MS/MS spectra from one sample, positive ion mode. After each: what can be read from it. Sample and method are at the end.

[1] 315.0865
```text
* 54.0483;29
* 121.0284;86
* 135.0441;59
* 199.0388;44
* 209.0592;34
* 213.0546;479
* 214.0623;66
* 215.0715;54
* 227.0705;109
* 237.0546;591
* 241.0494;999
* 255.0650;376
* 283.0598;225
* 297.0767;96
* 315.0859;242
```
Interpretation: Ion formula C17H15O6+; adduct and structure open. Estimated probability 1.00. tR 7.7 min.
Annotated peaks: 315.0859 = C17H15O6+ (precursor); 297.0767 = C17H13O5+; 283.0598 = C16H11O5+; 255.0650 = C15H11O4+; 241.0494 = C14H9O4+; 237.0546 = C15H9O3+; 227.0705 = C14H11O3+; 213.0546 = C13H9O3+; 199.0388 = C12H7O3+; 135.0441 = C8H7O2+; 121.0284 = C7H5O2+

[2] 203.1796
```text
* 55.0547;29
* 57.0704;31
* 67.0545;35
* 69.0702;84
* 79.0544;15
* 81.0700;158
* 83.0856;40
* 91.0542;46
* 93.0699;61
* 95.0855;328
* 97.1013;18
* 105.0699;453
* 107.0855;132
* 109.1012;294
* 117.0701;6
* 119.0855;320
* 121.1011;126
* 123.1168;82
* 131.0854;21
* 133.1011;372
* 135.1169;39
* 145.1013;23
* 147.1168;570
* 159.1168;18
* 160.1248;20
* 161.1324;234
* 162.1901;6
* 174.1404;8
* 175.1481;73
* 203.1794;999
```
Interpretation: Ion formula C15H23+; adduct and structure open. Estimated probability 1.00. tR 8.0 min.
Annotated peaks: 203.1794 = C15H23+ (precursor); 175.1481 = C13H19+; 161.1324 = C12H17+; 147.1168 = C11H15+; 145.1013 = C11H13+; 135.1169 = C10H15+; 133.1011 = C10H13+; 123.1168 = C9H15+; 121.1011 = C9H13+; 119.0855 = C9H11+; 109.1012 = C8H13+; 107.0855 = C8H11+; 105.0699 = C8H9+; 95.0855 = C7H11+; 93.0699 = C7H9+; 91.0542 = C7H7+; 83.0856 = C6H11+; 81.0700 = C6H9+; 69.0702 = C5H9+; 67.0545 = C5H7+; 57.0704 = C4H9+; 55.0547 = C4H7+

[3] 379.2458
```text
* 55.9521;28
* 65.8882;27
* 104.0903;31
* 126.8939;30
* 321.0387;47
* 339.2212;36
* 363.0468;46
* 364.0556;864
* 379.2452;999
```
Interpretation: No confident match or formula. tR 8.4 min.

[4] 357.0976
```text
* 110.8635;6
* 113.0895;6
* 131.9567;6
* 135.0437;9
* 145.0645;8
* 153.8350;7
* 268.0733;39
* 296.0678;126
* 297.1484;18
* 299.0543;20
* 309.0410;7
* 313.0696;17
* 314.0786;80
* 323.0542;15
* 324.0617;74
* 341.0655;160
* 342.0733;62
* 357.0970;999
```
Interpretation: [M+H]+ of 7,9-dimethoxy-6-(4-methoxyphenyl)-[1,3]dioxolo[4,5-g]chromen-8-one (C19H16O7); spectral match. COc1ccc(-c2oc3cc4c(c(OC)c3c(=O)c2OC)OCO4)cc1. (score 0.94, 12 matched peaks). tR 8.5 min.
Annotated peaks: 357.0970 = C19H17O7+ (precursor); 342.0733 = C18H14O7+•; 341.0655 = C18H13O7+; 324.0617 = C18H12O6+•; 323.0542 = C18H11O6+; 314.0786 = C17H14O6+•; 313.0696 = C17H13O6+; 299.0543 = C16H11O6+; 296.0678 = C17H12O5+•; 268.0733 = C16H12O4+•; 145.0645 = C10H9O+; 135.0437 = C8H7O2+

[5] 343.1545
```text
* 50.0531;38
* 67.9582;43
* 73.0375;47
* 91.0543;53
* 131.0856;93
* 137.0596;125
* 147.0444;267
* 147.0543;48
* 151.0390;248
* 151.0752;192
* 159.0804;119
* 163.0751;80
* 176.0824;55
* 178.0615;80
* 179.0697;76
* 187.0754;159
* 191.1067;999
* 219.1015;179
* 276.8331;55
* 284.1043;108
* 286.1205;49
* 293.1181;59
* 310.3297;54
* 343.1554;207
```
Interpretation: Ion C20H23O5+, likely [M+H]+ of C20H22O5; structure open. Estimated probability 0.82. tR 8.6 min.
Candidates, with the chance of each: C=CCc1cc(OC)c(O)c(C(C)C(=O)c2ccc(O)c(OC)c2)c1 as [M+H]+ (in silico) 13%; 2,5-bis(4-hydroxy-3-methoxyphenyl)-3,4-dimethyloxolan-3-ol, COc1cc(C2OC(c3ccc(O)c(OC)c3)C(C)(O)C2C)ccc1O as [M+H-H2O]+ 3%; not listed 84%
Annotated peaks: 343.1554 = C20H23O5+ (precursor); 293.1181 = C19H17O3+; 284.1043 = C17H16O4+•; 219.1015 = C13H15O3+; 191.1067 = C12H15O2+; 187.0754 = C12H11O2+; 179.0697 = C10H11O3+; 163.0751 = C10H11O2+; 159.0804 = C11H11O+; 151.0752 = C9H11O2+; 151.0390 = C8H7O3+; 147.0444 = C9H7O2+; 137.0596 = C8H9O2+; 131.0856 = C10H11+; 91.0543 = C7H7+

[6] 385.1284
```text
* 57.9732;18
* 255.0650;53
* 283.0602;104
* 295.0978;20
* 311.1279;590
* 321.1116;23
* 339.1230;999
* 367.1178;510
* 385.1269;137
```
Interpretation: Ion C21H21O7+, likely [M+H]+ of C21H20O7; structure open. Estimated probability 0.85. tR 8.8 min.
Annotated peaks: 385.1269 = C21H21O7+ (precursor); 367.1178 = C21H19O6+; 339.1230 = C20H19O5+; 311.1279 = C19H19O4+; 283.0602 = C16H11O5+; 255.0650 = C15H11O4+

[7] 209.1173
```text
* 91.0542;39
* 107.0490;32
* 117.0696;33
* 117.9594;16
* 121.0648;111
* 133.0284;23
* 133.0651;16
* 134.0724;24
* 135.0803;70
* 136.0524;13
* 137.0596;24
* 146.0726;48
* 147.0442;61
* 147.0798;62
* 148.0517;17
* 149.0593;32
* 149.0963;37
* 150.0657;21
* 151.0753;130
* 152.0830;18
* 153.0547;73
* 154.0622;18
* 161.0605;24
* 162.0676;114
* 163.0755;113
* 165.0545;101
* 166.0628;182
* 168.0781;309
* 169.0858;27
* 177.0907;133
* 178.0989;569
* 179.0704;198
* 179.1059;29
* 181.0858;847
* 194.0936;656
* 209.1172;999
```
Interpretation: Ion formula C12H17O3+; adduct and structure open. Estimated probability 1.00. tR 8.8 min.
Annotated peaks: 209.1172 = C12H17O3+ (precursor); 194.0936 = C11H14O3+•; 181.0858 = C10H13O3+; 179.0704 = C10H11O3+; 178.0989 = C11H14O2+•; 177.0907 = C11H13O2+; 168.0781 = C9H12O3+•; 166.0628 = C9H10O3+•; 165.0545 = C9H9O3+; 163.0755 = C10H11O2+; 162.0676 = C10H10O2+•; 153.0547 = C8H9O3+; 151.0753 = C9H11O2+; 149.0963 = C10H13O+; 147.0798 = C10H11O+; 147.0442 = C9H7O2+; 135.0803 = C9H11O+; 121.0648 = C8H9O+; 91.0542 = C7H7+

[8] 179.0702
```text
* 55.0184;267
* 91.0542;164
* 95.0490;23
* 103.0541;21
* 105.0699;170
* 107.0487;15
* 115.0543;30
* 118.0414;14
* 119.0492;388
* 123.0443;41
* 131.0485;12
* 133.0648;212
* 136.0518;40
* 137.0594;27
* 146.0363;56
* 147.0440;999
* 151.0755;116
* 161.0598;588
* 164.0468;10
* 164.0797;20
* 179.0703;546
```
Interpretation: Level 2: Coniferyl aldehyde | C10H10O3 | [M+H]+ | c1(O)ccc(C=CC=O)cc1OC Regioisomers cannot be ruled out by MS2. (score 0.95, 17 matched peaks) May be an in-source fragment of scan 7. tR 8.9 min.
Annotated peaks: 179.0703 = C10H11O3+ (precursor); 161.0598 = C10H9O2+; 151.0755 = C9H11O2+; 147.0440 = C9H7O2+ coumaroyl acylium; 137.0594 = C8H9O2+; 133.0648 = C9H9O+; 123.0443 = C7H7O2+; 119.0492 = C8H7O+; 115.0543 = C9H7+; 105.0699 = C8H9+; 103.0541 = C8H7+; 95.0490 = C6H7O+; 91.0542 = C7H7+ benzyl/tropylium; 55.0184 = C3H3O+

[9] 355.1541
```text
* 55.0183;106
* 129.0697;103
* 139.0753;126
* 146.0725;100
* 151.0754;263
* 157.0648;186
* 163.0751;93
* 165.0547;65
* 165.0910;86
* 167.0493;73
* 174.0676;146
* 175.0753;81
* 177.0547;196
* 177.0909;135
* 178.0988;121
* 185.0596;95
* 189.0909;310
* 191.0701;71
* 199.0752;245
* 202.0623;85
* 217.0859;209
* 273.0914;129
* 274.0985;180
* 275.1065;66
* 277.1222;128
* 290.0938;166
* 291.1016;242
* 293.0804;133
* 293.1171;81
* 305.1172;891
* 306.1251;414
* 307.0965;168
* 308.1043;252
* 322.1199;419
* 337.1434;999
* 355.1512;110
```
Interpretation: Ion formula C21H23O5+; adduct and structure open. Estimated probability 1.00. tR 9.0 min.
Annotated peaks: 355.1512 = C21H23O5+ (precursor); 337.1434 = C21H21O4+; 322.1199 = C20H18O4+•; 308.1043 = C19H16O4+•; 307.0965 = C19H15O4+; 306.1251 = C20H18O3+•; 305.1172 = C20H17O3+; 293.1171 = C19H17O3+; 293.0804 = C18H13O4+; 291.1016 = C19H15O3+; 290.0938 = C19H14O3+•; 277.1222 = C19H17O2+; 275.1065 = C19H15O2+; 274.0985 = C19H14O2+•; 273.0914 = C19H13O2+; 217.0859 = C13H13O3+; 199.0752 = C13H11O2+; 191.0701 = C11H11O3+; 189.0909 = C12H13O2+; 185.0596 = C12H9O2+; 178.0988 = C11H14O2+•; 177.0909 = C11H13O2+; 177.0547 = C10H9O3+; 175.0753 = C11H11O2+; 174.0676 = C11H10O2+•; 167.0493 = C12H7O+; 165.0910 = C10H13O2+; 165.0547 = C9H9O3+; 163.0751 = C10H11O2+; 157.0648 = C11H9O+; 151.0754 = C9H11O2+; 146.0725 = C10H10O+•; 139.0753 = C8H11O2+; 129.0697 = C10H9+; 55.0183 = C3H3O+

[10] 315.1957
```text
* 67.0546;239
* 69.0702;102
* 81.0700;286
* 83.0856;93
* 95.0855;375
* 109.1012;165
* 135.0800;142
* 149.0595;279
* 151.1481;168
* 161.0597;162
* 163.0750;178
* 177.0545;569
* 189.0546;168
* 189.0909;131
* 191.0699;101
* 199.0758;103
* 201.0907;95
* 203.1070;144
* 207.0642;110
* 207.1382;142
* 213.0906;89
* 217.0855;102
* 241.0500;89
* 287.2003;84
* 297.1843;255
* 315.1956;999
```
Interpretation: Ion formula C20H27O3+; adduct and structure open. Likely class: Benzene and substituted derivatives. Estimated probability 0.99. tR 9.0 min.
Annotated peaks: 315.1956 = C20H27O3+ (precursor); 297.1843 = C20H25O2+; 287.2003 = C19H27O2+; 217.0855 = C13H13O3+; 213.0906 = C14H13O2+; 207.1382 = C13H19O2+; 203.1070 = C13H15O2+; 201.0907 = C13H13O2+; 199.0758 = C13H11O2+; 191.0699 = C11H11O3+; 189.0909 = C12H13O2+; 189.0546 = C11H9O3+; 177.0545 = C10H9O3+; 163.0750 = C10H11O2+; 161.0597 = C10H9O2+; 151.1481 = C11H19+; 149.0595 = C9H9O2+; 135.0800 = C9H11O+; 109.1012 = C8H13+; 95.0855 = C7H11+; 83.0856 = C6H11+; 81.0700 = C6H9+; 69.0702 = C5H9+; 67.0546 = C5H7+

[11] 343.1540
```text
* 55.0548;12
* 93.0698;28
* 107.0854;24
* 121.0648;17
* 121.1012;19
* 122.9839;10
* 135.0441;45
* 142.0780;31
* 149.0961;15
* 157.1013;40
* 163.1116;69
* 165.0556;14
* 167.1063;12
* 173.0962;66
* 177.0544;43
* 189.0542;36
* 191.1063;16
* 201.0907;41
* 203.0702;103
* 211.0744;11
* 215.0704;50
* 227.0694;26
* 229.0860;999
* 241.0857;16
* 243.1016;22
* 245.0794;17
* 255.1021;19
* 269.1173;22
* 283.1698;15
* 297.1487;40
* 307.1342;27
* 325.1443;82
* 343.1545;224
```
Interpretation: Ion C20H23O5+, likely [M+H]+ of C20H22O5; structure open. Estimated probability 0.76. tR 9.1 min.
Candidates for C20H22O5 [M+H]+, with the chance of each: C=CC(C)(CC1CC(C)C(=O)O1)c1c(O)c2c(C)cccc2oc1=O 10%; not listed 90%
Annotated peaks: 343.1545 = C20H23O5+ (precursor); 325.1443 = C20H21O4+; 297.1487 = C19H21O3+; 229.0860 = C14H13O3+; 215.0704 = C13H11O3+; 203.0702 = C12H11O3+; 201.0907 = C13H13O2+; 177.0544 = C10H9O3+; 173.0962 = C12H13O+; 163.1116 = C11H15O+; 135.0441 = C8H7O2+

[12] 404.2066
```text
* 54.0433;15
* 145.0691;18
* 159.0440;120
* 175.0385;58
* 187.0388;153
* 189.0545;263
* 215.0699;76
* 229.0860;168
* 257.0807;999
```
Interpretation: Ion C22H30NO6+, likely [M+NH4]+ of C22H26O6; structure open. Likely class: Coumarins and derivatives. Estimated probability 0.99. tR 9.2 min.
Annotated peaks: 257.0807 = C15H13O4+; 229.0860 = C14H13O3+; 215.0699 = C13H11O3+; 189.0545 = C11H9O3+; 187.0388 = C11H7O3+; 175.0385 = C10H7O3+; 159.0440 = C10H7O2+

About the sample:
Instrument: Q Exactive
Preparation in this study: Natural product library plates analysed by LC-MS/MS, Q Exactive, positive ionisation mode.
Material: natural product library plate
Method: Q Exactive, positive mode
Study: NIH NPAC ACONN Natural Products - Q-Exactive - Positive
